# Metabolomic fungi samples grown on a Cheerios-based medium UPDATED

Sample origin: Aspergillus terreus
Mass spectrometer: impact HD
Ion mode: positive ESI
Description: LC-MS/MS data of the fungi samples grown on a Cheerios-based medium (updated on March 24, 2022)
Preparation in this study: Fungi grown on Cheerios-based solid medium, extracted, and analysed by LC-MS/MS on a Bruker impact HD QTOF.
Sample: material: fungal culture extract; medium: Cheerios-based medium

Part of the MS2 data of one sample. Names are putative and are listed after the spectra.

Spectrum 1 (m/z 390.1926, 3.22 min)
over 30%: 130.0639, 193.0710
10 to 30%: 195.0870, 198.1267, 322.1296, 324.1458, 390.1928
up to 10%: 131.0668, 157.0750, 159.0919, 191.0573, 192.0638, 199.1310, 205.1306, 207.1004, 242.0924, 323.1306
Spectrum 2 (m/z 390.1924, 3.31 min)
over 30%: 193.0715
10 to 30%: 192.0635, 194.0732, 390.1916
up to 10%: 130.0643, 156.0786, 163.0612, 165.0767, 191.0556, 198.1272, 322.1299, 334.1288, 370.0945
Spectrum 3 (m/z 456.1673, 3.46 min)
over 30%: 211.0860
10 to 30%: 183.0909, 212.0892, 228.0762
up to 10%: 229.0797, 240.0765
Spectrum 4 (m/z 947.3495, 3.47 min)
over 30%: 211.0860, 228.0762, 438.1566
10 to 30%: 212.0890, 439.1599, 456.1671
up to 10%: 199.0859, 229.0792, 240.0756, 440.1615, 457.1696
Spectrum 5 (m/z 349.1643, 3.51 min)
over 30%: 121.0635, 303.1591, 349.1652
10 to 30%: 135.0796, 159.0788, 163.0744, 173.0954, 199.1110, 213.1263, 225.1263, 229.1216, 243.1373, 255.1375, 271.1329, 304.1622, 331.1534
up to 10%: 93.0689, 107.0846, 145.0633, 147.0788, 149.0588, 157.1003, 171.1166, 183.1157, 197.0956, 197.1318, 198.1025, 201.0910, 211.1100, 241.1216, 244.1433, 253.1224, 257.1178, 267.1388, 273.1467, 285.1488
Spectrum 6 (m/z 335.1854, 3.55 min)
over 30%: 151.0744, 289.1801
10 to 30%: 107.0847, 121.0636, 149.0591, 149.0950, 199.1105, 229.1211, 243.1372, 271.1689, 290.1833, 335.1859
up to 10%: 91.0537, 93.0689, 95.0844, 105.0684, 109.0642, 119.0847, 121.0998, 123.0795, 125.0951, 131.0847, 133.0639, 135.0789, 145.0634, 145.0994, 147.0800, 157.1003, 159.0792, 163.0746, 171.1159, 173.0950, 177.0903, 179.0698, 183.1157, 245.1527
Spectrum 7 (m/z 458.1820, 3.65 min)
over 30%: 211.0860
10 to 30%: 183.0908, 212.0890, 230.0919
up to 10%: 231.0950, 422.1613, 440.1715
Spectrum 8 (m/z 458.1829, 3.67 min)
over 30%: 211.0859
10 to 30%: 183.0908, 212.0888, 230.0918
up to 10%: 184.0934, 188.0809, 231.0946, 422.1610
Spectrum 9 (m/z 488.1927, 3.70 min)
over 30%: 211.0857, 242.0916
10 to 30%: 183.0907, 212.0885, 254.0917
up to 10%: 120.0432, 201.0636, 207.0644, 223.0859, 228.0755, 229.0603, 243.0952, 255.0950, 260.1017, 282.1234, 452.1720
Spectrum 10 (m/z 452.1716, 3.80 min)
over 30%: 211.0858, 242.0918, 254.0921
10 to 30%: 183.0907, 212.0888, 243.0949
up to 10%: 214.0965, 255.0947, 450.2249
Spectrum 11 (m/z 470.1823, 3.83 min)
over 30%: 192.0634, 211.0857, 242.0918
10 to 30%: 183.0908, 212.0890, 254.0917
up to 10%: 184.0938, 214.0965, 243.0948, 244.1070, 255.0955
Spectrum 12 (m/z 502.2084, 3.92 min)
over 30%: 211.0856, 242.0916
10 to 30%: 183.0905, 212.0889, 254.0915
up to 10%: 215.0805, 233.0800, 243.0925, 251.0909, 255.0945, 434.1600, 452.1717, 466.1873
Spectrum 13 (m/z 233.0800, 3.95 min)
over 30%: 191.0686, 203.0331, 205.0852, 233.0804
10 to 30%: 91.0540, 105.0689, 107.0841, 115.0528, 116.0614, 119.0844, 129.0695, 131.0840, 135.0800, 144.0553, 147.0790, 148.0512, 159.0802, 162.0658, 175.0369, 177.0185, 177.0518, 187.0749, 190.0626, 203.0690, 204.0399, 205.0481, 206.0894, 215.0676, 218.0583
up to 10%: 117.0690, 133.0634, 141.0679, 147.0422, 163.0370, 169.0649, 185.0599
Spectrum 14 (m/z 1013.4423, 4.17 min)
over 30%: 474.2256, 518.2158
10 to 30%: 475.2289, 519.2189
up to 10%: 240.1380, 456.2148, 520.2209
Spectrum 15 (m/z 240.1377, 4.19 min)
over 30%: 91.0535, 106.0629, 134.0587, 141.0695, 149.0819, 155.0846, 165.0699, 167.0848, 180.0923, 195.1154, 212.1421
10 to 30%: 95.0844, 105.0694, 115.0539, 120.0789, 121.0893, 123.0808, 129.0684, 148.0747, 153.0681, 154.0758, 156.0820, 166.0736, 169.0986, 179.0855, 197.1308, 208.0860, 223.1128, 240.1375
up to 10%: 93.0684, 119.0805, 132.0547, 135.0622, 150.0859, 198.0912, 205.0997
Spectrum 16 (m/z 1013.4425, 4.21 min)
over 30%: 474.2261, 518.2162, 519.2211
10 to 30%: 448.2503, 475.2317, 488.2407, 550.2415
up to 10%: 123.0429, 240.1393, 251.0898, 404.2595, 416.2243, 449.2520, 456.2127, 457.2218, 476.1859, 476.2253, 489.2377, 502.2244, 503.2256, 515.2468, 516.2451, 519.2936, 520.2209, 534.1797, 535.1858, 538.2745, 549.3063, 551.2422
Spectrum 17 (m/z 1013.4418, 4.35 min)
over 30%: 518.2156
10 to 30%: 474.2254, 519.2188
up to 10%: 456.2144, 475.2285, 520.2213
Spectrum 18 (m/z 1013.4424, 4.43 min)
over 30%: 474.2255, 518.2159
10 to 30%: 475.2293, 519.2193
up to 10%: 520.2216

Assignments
1 (390.1926): C22H24N5O2+; most likely C22H23N5O2 as [M+H]+. No structure assigned.
Structure candidates for C22H23N5O2 [M+H]+, most likely first: Roquefortine C, C=CC(C)(C)C12CC3C(O)=NC(=Cc4cnc[nH]4)C(=O)N3C1Nc1ccccc12: 0.34 | CC(C)=CCn1cc(CC2NC(=O)C(=Cc3cnc[nH]3)NC2=O)c2ccccc21: 0.10 | other: 0.56
2 (390.1924): Assigned ions: 334.1288 C18H16N5O2+, 193.0715 C8H9N4O2+, 130.0643 C9H8N+. Level 2: Roquefortine C | C22H23N5O2 | [M+H]+ | C=CC(C)(C)C12CC3C(=O)NC(=Cc4c[nH]cn4)C(=O)N3C1Nc1ccccc12 The spectrum does not separate it from C=CC(C)(C)C12Cc3c(O)nc(Cc4c[nH]cn4)c(=O)n3C1Nc1ccccc12.
3 (456.1673): Peaks explained: 240.0765 C13H10N3O2+, 228.0762 C12H10N3O2+, 211.0860 C13H11N2O+, 183.0909 C12H11N2+. Level 3: related to the [M+H]+ ion of BRD-K35234321-001-01-9, CC1C(=O)N2c3ccccc3C3(O)CC4C(=O)NC(C)(c5nc6ccccc6c(=O)n54)N1C23, with +C (+12.0000 Da). Formula C25H21N5O4, [M+H]+. The formula is firmer than the structure.
4 (947.3495): No confident match or formula.
5 (349.1643): Fragment formulas: 331.1534 C19H23O5+, 303.1591 C18H23O4+, 229.1216 C15H17O2+, 213.1263 C15H17O+, 135.0796 C9H11O+, 121.0635 C8H9O+. C19H25O6+; most likely C19H24O6 as [M+H]+. No structure assigned. (p = 0.90)
6 (335.1854): C19H27O5+; most likely C19H26O5 as [M+H]+. No structure assigned.
7 (458.1820): Assigned ions: 230.0919 C12H12N3O2+, 211.0860 C13H11N2O+, 183.0908 C12H11N2+. Level 3: related to the [M+H]+ ion of Fumiquinazoline a, CC1NC2N(C1=O)c1ccccc1C2(O)CC1C(=O)NC(C)c2nc3ccccc3c(=O)n21, with +C (+12.0000 Da). Likely C25H23N5O4, observed as [M+H]+. The scaffold is a hypothesis.
8 (458.1829): Fragments: 422.1610 C25H20N5O2+, 230.0918 C12H12N3O2+, 211.0859 C13H11N2O+, 188.0809 C10H10N3O+, 183.0908 C12H11N2+. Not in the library, but it fragments like Fumiquinazoline a (CC1NC2N(C1=O)c1ccccc1C2(O)CC1C(=O)NC(C)c2nc3ccccc3c(=O)n21) offset by +12.0000 = +C. So [M+H]+ of C25H23N5O4. The scaffold is a hypothesis.
9 (488.1927): C26H26N5O5+; most likely C26H25N5O5 as [M+H]+. No structure assigned.
10 (452.1716): Composition C26H22N5O3+; not identified further. This ion alone may not settle the call. (p = 0.92)
11 (470.1823): Composition C26H24N5O4+; not identified further. Likely class: Diazanaphthalenes.
12 (502.2084): C27H28N5O5+; most likely C27H27N5O5 as [M+H]+. No structure assigned.
13 (233.0800): Fragment formulas: 205.0852 C12H13O3+, 203.0331 C11H7O4+, 191.0686 C11H11O3+, 175.0369 C10H7O3+. Composition C13H13O4+; not identified further. (p = 1.00)
14 (1013.4423): Composition C56H66N2NaO14+; not identified further.
15 (240.1377): Ion formula probably C16H18NO+.
16 (1013.4425): Composition C56H66N2NaO14+; not identified further. (p = 0.99)
17 (1013.4418): Composition C56H66N2NaO14+; not identified further. (p = 0.99)
18 (1013.4424): Composition C56H66N2NaO14+; not identified further. (p = 0.99)
